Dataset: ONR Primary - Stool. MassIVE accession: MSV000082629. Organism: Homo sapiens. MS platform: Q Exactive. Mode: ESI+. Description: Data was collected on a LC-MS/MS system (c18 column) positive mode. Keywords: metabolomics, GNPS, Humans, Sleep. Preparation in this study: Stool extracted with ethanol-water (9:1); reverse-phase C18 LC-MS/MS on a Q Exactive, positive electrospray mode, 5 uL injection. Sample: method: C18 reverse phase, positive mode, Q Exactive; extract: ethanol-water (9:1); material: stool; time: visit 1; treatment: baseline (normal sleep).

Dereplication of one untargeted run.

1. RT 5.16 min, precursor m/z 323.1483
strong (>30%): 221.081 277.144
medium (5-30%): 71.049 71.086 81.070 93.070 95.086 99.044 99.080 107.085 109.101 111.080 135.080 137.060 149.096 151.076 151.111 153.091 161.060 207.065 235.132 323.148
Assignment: Likely formula C17H22O6 ([M+H]+, ion C17H23O6+).

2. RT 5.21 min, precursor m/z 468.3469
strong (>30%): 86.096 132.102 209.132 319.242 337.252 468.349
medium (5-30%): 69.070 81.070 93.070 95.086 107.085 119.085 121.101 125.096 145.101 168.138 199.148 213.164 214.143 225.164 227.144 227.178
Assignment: Level 3: related to the [M+H-2H2O]+ ion of Ile-DCA, CCC(C)C(NC(=O)CCC(C)C1CCC2C3CCC4CC(O)CCC4(C)C3CC(O)C12C)C(=O)O, with -H2 (-2.0157 Da). That gives C30H46NO3+. The link is tentative.

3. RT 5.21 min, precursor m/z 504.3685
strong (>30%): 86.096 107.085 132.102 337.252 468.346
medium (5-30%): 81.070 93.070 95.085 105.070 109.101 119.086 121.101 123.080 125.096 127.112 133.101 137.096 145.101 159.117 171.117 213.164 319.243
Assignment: Ion formula C30H50NO5+; adduct and structure open. Class: Steroids and steroid derivatives.
Possible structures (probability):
  CC(C)CC(NC(=O)CCC(C)C1CCC2C3C=CC4CC(O)CCC4(C)C3CC(O)C12C)C(=O)O as [M+H]+ (in silico): 0.05
  Leucocholic acid, CC(C)CC(NC(=O)CCC(C)C1CCC2C3C(O)CC4CC(O)CCC4(C)C3CC(O)C12C)C(=O)O as [M+H-H2O]+: 0.04
  Ile-CA, CCC(C)C(NC(=O)CCC(C)C1CCC2C3C(O)CC4CC(O)CCC4(C)C3CC(O)C12C)C(=O)O as [M+H-H2O]+: 0.03
  not listed: 0.88
